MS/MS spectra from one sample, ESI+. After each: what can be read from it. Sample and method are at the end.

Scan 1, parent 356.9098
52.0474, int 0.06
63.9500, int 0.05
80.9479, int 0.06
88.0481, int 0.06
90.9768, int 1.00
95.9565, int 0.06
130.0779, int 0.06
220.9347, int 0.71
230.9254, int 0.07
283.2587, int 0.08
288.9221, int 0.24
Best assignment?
No annotation. Retention time: 3.5 min.

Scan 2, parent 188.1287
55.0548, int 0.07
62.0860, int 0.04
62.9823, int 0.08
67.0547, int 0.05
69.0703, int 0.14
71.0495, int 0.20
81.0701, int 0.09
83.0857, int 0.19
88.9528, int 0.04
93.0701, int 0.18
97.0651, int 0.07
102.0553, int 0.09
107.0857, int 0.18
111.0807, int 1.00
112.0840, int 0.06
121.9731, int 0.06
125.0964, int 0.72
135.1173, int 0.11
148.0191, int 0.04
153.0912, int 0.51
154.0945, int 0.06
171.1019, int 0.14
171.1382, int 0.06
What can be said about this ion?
Likely formula C9H14O3 ([M+NH4]+, ion C9H18NO3+). Likely class: Lactones. Estimated probability 0.92. Retention time: 3.6 min.
Fragment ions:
  171.1019 C9H15O3+ (NH3 lost)
  153.0912 C9H13O2+ (H2O + NH3 lost)
  125.0964 C8H13O+ (CH5NO2 lost)
  111.0807 C7H11O+ (C2H7NO2 lost)
  107.0857 C8H11+ (CH7NO3 lost)
  97.0651 C6H9O+ (C3H9NO2 lost)
  93.0701 C7H9+ (C2H9NO3 lost)
  83.0857 C6H11+
  81.0701 C6H9+
  71.0495 C4H7O+
  69.0703 C5H9+
  67.0547 C5H7+
  55.0548 C4H7+
Structure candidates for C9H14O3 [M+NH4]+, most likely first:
  5-acetyl-4,4,5-trimethyloxolan-2-one, CC(=O)C1(C)OC(=O)CC1(C)C, p=0.06
  7-acetyl-7-methyloxepan-2-one, CC(=O)C1(C)CCCCC(=O)O1, p=0.04
  not listed, p=0.90

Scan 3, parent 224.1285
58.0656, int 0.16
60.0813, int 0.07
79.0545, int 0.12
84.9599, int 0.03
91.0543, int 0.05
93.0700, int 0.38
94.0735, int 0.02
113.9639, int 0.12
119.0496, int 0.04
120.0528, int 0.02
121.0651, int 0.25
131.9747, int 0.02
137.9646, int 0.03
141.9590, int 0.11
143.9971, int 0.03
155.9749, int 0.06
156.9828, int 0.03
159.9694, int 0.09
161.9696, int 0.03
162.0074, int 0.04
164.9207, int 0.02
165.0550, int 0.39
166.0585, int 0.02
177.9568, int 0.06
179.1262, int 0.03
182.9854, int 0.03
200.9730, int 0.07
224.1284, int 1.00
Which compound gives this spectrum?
Ion formula C12H18NO3+; adduct and structure open. Estimated probability 1.00. Retention time: 3.3 min.
Fragment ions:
  224.1284 precursor
  165.0550 C9H9O3+ (C3H9N lost)
  121.0651 C8H9O+
  119.0496 C8H7O+
  93.0700 C7H9+
  91.0543 C7H7+
  79.0545 C6H7+
  60.0813 C3H10N+
  58.0656 C3H8N+

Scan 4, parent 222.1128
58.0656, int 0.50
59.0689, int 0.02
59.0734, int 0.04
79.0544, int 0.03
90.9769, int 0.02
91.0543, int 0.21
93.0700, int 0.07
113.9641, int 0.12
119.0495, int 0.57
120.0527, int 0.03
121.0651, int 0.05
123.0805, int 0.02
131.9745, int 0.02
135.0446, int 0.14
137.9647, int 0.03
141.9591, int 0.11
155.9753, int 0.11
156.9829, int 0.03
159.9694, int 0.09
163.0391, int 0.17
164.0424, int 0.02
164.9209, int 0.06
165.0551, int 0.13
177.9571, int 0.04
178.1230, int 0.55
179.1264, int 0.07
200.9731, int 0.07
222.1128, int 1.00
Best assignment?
Ion formula C12H16NO3+; adduct and structure open. Estimated probability 1.00. Retention time: 3.3 min.
Fragment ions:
  222.1128 precursor
  178.1230 C11H16NO+ (CO2 lost)
  165.0551 C9H9O3+ (C3H7N lost)
  163.0391 C9H7O3+ (C3H9N lost)
  135.0446 C8H7O2+ (C4H9NO lost)
  121.0651 C8H9O+
  119.0495 C8H7O+
  93.0700 C7H9+
  91.0543 C7H7+
  79.0544 C6H7+
  58.0656 C3H8N+

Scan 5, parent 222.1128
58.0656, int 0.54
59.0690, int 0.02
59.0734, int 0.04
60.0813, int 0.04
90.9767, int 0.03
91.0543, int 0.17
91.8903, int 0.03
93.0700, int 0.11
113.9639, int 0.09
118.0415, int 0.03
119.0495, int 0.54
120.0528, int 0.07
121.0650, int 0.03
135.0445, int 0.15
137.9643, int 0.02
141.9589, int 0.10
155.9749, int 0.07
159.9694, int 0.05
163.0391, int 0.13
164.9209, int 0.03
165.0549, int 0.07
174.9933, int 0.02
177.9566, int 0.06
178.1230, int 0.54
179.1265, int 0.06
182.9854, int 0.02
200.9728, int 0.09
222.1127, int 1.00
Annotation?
Ion formula C12H16NO3+; adduct and structure open. Estimated probability 1.00. Retention time: 3.5 min.
Fragment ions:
  222.1127 precursor
  178.1230 C11H16NO+ (CO2 lost)
  165.0549 C9H9O3+ (C3H7N lost)
  163.0391 C9H7O3+ (C3H9N lost)
  135.0445 C8H7O2+ (C4H9NO lost)
  121.0650 C8H9O+
  119.0495 C8H7O+
  93.0700 C7H9+
  91.0543 C7H7+
  60.0813 C3H10N+
  58.0656 C3H8N+

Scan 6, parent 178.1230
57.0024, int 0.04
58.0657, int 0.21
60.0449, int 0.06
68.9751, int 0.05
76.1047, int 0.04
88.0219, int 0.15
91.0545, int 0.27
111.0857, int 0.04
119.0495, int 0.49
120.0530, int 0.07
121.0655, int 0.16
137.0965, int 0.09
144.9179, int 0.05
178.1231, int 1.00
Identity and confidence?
Ion formula C11H16NO+; adduct and structure open. Estimated probability 1.00. Retention time: 3.4 min.
Fragment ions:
  178.1231 precursor
  137.0965 C9H13O+ (C2H3N lost)
  121.0655 C8H9O+ (C3H7N lost)
  119.0495 C8H7O+ (C3H9N lost)
  91.0545 C7H7+ (C4H9NO lost)
  60.0449 C2H6NO+
  58.0657 C3H8N+
Structure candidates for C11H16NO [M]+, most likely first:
  trimethyl(phenacyl)azanium, C[N+](C)(C)CC(=O)c1ccccc1, p=0.30
  (2-formylphenyl)methyl-trimethylazanium, C[N+](C)(C)Cc1ccccc1C=O, p=0.23
  (3-formylphenyl)methyl-trimethylazanium, C[N+](C)(C)Cc1cccc(C=O)c1, p=0.08
  (4-formylphenyl)methyl-trimethylazanium, C[N+](C)(C)Cc1ccc(C=O)cc1, p=0.05
  not listed, p=0.34

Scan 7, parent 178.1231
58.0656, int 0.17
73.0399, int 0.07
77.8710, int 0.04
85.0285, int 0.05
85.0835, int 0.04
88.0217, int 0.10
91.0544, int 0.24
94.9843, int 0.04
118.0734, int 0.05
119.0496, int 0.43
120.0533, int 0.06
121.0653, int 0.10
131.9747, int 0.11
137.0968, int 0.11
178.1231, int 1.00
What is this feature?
Ion formula C11H16NO+; adduct and structure open. Estimated probability 1.00. Retention time: 3.2 min.
Fragment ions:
  178.1231 precursor
  137.0968 C9H13O+ (C2H3N lost)
  121.0653 C8H9O+ (C3H7N lost)
  119.0496 C8H7O+ (C3H9N lost)
  91.0544 C7H7+ (C4H9NO lost)
  58.0656 C3H8N+
Structure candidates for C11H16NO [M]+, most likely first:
  (3-formylphenyl)methyl-trimethylazanium, C[N+](C)(C)Cc1cccc(C=O)c1, p=0.33
  (2-formylphenyl)methyl-trimethylazanium, C[N+](C)(C)Cc1ccccc1C=O, p=0.27
  trimethyl(phenacyl)azanium, C[N+](C)(C)CC(=O)c1ccccc1, p=0.16
  (4-formylphenyl)methyl-trimethylazanium, C[N+](C)(C)Cc1ccc(C=O)cc1, p=0.04
  not listed, p=0.20

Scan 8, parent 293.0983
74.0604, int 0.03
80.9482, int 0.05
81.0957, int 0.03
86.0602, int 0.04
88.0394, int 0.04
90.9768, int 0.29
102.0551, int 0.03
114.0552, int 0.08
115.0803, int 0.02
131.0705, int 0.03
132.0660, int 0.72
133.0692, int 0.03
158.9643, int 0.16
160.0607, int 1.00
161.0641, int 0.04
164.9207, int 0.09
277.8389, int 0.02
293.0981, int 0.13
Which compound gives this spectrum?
[M+H]+ of C10H16N2O8: EDTA, O=C(O)CN(CCN(CC(=O)O)CC(=O)O)CC(=O)O, or an isomer much like it. Likely class: Carboxylic acids and derivatives. Estimated probability 0.99. Retention time: 3.5 min.
Fragment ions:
  293.0981 precursor
  160.0607 C6H10NO4+
  132.0660 C5H10NO3+
  114.0552 C5H8NO2+
  86.0602 C4H8NO+
Structure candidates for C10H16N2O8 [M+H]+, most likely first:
  EDTA, O=C(O)CN(CCN(CC(=O)O)CC(=O)O)CC(=O)O, p=0.46
  not listed, p=0.54

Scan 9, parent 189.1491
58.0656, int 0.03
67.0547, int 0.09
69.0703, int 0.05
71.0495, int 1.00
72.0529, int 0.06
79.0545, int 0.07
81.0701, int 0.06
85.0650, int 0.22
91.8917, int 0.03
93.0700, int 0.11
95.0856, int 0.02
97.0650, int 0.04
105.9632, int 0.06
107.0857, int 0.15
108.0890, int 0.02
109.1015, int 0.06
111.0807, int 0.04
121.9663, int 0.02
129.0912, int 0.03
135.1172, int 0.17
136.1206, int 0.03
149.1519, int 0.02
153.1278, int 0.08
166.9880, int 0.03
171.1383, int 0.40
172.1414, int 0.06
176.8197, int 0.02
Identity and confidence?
Likely formula C10H20O3 ([M+H]+, ion C10H21O3+). Estimated probability 0.96. Retention time: 3.3 min.
Fragment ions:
  171.1383 C10H19O2+ (H2O lost)
  153.1278 C10H17O+ (2 H2O lost)
  135.1172 C10H15+ (3 H2O lost)
  109.1015 C8H13+ (C2H8O3 lost)
  107.0857 C8H11+ (C2H10O3 lost)
  97.0650 C6H9O+ (C4H12O2 lost)
  93.0700 C7H9+ (C3H12O3 lost)
  85.0650 C5H9O+
  81.0701 C6H9+
  79.0545 C6H7+
  71.0495 C4H7O+
  69.0703 C5H9+
  67.0547 C5H7+
Structure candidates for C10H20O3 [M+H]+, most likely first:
  10-Hydroxydecanoic acid, O=C(O)CCCCCCCCCO, p=0.06
  2,6-Dimethyl-7-octene-2,3,6-triol, C=CC(C)(O)CCC(O)C(C)(C)O, p=0.04
  not listed, p=0.90

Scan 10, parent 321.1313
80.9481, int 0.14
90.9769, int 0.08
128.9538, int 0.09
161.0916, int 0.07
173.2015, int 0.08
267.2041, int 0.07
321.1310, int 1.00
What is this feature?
No confident match or formula. Retention time: 3.8 min.

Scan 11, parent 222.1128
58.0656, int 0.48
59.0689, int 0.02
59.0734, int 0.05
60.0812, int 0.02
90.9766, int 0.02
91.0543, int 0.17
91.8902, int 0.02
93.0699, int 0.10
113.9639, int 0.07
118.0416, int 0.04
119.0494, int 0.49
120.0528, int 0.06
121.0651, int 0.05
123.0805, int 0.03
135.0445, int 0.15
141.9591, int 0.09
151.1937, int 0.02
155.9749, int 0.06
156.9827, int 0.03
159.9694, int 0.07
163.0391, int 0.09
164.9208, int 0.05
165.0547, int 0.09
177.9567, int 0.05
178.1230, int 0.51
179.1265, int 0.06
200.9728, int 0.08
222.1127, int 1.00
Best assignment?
Ion formula C12H16NO3+; adduct and structure open. Estimated probability 1.00. Retention time: 3.7 min.
Fragment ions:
  222.1127 precursor
  178.1230 C11H16NO+ (CO2 lost)
  165.0547 C9H9O3+ (C3H7N lost)
  163.0391 C9H7O3+ (C3H9N lost)
  135.0445 C8H7O2+ (C4H9NO lost)
  123.0805 C8H11O+ (C4H5NO2 lost)
  121.0651 C8H9O+
  119.0494 C8H7O+
  93.0699 C7H9+
  91.0543 C7H7+
  60.0812 C3H10N+
  58.0656 C3H8N+

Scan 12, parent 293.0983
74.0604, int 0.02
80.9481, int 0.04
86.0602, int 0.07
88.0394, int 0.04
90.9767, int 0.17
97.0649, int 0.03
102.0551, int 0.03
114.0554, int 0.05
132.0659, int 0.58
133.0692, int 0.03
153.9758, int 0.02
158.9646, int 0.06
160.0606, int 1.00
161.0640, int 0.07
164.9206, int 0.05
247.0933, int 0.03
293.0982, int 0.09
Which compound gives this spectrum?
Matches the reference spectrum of EDTA. Formula C10H16N2O8, ion [M+H]+, structure O=C(O)CN(CCN(CC(=O)O)CC(=O)O)CC(=O)O. No standard was run, so an isomer is possible. Class: Carboxylic acids and derivatives. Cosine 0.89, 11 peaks. Retention time: 3.4 min.
Fragment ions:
  293.0982 precursor
  247.0933 C9H15N2O6+ (CH2O2 lost)
  160.0606 C6H10NO4+ from *CCN(CC(=O)O)CC(=O)O
  132.0659 C5H10NO3+
  114.0554 C5H8NO2+
  102.0551 C4H8NO2+
  88.0394 C3H6NO2+
  86.0602 C4H8NO+
  74.0604 C3H8NO+

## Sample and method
Mass spectrometer: Q Exactive
Sample metadata: run type: blank
Study: Nicotine Feeding Response Metabolomics
